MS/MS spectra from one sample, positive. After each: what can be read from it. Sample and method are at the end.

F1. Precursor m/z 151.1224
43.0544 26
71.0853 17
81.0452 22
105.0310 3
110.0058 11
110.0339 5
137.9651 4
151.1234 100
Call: Ion formula C9H15N2+; adduct and structure open. tR 99 s.
Chance of each structure for C9H15N2 [M]+: 1-pentylpyridazin-1-ium, CCCCC[n+]1ccccn1: 0.18 | 1-pentylpyrazin-1-ium, CCCCC[n+]1ccncc1: 0.17 | 1-(3-methylbutyl)pyrazin-1-ium, CC(C)CC[n+]1ccncc1: 0.09 | 1-pentylpyrimidin-1-ium, CCCCC[n+]1cccnc1: 0.05 | not listed: 0.51
Fragment ions: 43.0544 C3H7+ loss of C6H8N2 | 71.0853 C5H11+ loss of C4H4N2 | 81.0452 C4H5N2+ loss of C5H10 | 151.1234 C9H15N2+ precursor

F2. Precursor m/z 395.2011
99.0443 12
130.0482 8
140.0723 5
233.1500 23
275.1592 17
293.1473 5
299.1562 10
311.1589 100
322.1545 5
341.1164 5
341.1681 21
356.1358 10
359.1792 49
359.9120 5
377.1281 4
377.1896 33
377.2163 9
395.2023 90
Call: Likely formula C16H30N2O9 ([M+H]+, ion C16H31N2O9+). tR 99 s.
Fragment ions: 99.0443 C5H7O2+ | 233.1500 C10H21N2O4+ loss of C6H10O5 | 275.1592 C12H23N2O5+ loss of C4H8O4 | 293.1473 C15H21N2O4+ loss of CH10O5 | 311.1589 C15H23N2O5+ loss of CH8O4 | 341.1681 C16H25N2O6+ loss of 3 H2O | 359.1792 C16H27N2O7+ loss of 2 H2O | 377.1896 C16H29N2O8+ loss of H2O | 395.2023 C16H31N2O9+ precursor

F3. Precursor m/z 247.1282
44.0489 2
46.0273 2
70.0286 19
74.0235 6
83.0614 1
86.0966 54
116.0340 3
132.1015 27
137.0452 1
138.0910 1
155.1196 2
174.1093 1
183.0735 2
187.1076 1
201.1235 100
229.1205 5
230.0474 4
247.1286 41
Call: Likely formula C10H18N2O5 ([M+H]+, ion C10H19N2O5+). tR 100 s.
Chance of each structure for C10H18N2O5 [M+H]+: beta-Aspartylleucine, CC(C)CC(NC(=O)CC(N)C(=O)O)C(=O)O: 0.43 | Asp-Ile, CCC(C)C(NC(=O)C(N)CC(=O)O)C(=O)O: 0.03 | not listed: 0.54
Fragment ions: 70.0286 C3H4NO+ loss of C7H15NO4 | 74.0235 C2H4NO2+ loss of C8H15NO3 | 86.0966 C5H12N+ loss of C5H7NO5 | 132.1015 C6H14NO2+ loss of C4H5NO3 | 201.1235 C9H17N2O3+ loss of CH2O2 | 247.1286 C10H19N2O5+ precursor

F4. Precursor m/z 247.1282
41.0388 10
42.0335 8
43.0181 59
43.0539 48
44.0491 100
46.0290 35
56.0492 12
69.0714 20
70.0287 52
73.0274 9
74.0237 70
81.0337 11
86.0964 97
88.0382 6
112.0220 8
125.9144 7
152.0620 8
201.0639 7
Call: Likely formula C10H18N2O5 ([M+H]+, ion C10H19N2O5+). Class: Carboxylic acids and derivatives. tR 100 s.
Chance of each structure for C10H18N2O5 [M+H]+: beta-Aspartylleucine, CC(C)CC(NC(=O)CC(N)C(=O)O)C(=O)O: 0.38 | Leu-Asp, CC(C)CC(N)C(=O)NC(CC(=O)O)C(=O)O: 0.04 | not listed: 0.58
Fragment ions: 41.0388 C3H5+ | 42.0335 C2H4N+ | 43.0181 C2H3O+ | 43.0539 C3H7+ | 44.0491 C2H6N+ | 46.0290 CH4NO+ | 56.0492 C3H6N+ loss of C7H13NO5 | 70.0287 C3H4NO+ loss of C7H15NO4 | 73.0274 C3H5O2+ loss of C7H14N2O3 | 74.0237 C2H4NO2+ loss of C8H15NO3 | 81.0337 C5H5O+ loss of C5H14N2O4 | 86.0964 C5H12N+ loss of C5H7NO5 | 88.0382 C3H6NO2+ loss of C7H13NO3

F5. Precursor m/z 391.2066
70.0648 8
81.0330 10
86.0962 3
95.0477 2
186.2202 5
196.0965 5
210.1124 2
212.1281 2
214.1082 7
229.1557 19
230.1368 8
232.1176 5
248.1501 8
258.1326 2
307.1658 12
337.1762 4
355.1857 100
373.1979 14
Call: Likely formula C17H30N2O8 ([M+H]+, ion C17H31N2O8+). Class: Carboxylic acids and derivatives. tR 100 s.
Fragment ions: 70.0648 C4H8N+ | 81.0330 C5H5O+ | 186.2202 C12H28N+ | 196.0965 C10H14NO3+ loss of C7H17NO5 | 214.1082 C10H16NO4+ loss of C7H15NO4 | 229.1557 C11H21N2O3+ loss of C6H10O5 | 230.1368 C11H20NO4+ loss of C6H11NO4 | 232.1176 C10H18NO5+ loss of C7H13NO3 | 248.1501 C11H22NO5+ loss of C6H9NO3 | 307.1658 C16H23N2O4+ loss of CH8O4 | 337.1762 C17H25N2O5+ loss of 3 H2O | 355.1857 C17H27N2O6+ loss of 2 H2O | 373.1979 C17H29N2O7+ loss of H2O

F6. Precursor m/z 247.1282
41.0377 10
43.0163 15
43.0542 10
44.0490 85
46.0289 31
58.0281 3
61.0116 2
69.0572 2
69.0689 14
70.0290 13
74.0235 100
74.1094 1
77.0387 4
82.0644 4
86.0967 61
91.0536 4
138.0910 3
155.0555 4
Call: Likely formula C10H18N2O5 ([M+H]+, ion C10H19N2O5+). Class: Carboxylic acids and derivatives. tR 101 s.
Chance of each structure for C10H18N2O5 [M+H]+: beta-Aspartylleucine, CC(C)CC(NC(=O)CC(N)C(=O)O)C(=O)O: 0.38 | Leu-Asp, CC(C)CC(N)C(=O)NC(CC(=O)O)C(=O)O: 0.04 | not listed: 0.58
Fragment ions: 41.0377 C3H5+ | 43.0542 C3H7+ | 44.0490 C2H6N+ | 46.0289 CH4NO+ | 69.0689 C5H9+ loss of C5H10N2O5 | 70.0290 C3H4NO+ loss of C7H15NO4 | 74.0235 C2H4NO2+ loss of C8H15NO3 | 77.0387 C6H5+ loss of C4H14N2O5 | 86.0967 C5H12N+ loss of C5H7NO5 | 91.0536 C7H7+ loss of C3H12N2O5

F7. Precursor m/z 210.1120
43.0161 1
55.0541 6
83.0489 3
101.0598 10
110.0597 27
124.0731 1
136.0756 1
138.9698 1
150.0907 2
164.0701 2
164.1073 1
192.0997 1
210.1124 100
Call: Ion formula C11H16NO3+; adduct and structure open. tR 102 s.
Chance of each structure for C11H15NO3 [M+H]+: 5-(4-methyl-2-oxo-1-pyridinyl)pentanoic acid, Cc1ccn(CCCCC(=O)O)c(=O)c1: 0.06 | 5-(3-methyl-2-oxo-1-pyridinyl)pentanoic acid, Cc1cccn(CCCCC(=O)O)c1=O: 0.04 | not listed: 0.90
Fragment ions: 55.0541 C4H7+ loss of C7H9NO3 | 83.0489 C5H7O+ loss of C6H9NO2 | 101.0598 C5H9O2+ loss of C6H7NO | 110.0597 C6H8NO+ loss of C5H8O2 | 150.0907 C9H12NO+ loss of C2H4O2 | 164.0701 C9H10NO2+ loss of C2H6O | 164.1073 C10H14NO+ loss of CH2O2 | 210.1124 C11H16NO3+ precursor

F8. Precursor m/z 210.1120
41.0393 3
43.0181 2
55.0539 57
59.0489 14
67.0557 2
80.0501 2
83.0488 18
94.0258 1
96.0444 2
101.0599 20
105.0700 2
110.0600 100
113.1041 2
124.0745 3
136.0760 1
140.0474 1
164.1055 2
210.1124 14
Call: Ion formula C11H16NO3+; adduct and structure open. tR 102 s.
Chance of each structure for C11H15NO3 [M+H]+: 5-(4-methyl-2-oxo-1-pyridinyl)pentanoic acid, Cc1ccn(CCCCC(=O)O)c(=O)c1: 0.06 | 5-(3-methyl-2-oxo-1-pyridinyl)pentanoic acid, Cc1cccn(CCCCC(=O)O)c1=O: 0.04 | not listed: 0.90
Fragment ions: 55.0539 C4H7+ loss of C7H9NO3 | 59.0489 C3H7O+ loss of C8H9NO2 | 83.0488 C5H7O+ loss of C6H9NO2 | 101.0599 C5H9O2+ loss of C6H7NO | 110.0600 C6H8NO+ loss of C5H8O2 | 210.1124 C11H16NO3+ precursor

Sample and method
Source: Penicillium atrosanguineum
Instrument: 6545 Q-TOF LC/MS
Preparation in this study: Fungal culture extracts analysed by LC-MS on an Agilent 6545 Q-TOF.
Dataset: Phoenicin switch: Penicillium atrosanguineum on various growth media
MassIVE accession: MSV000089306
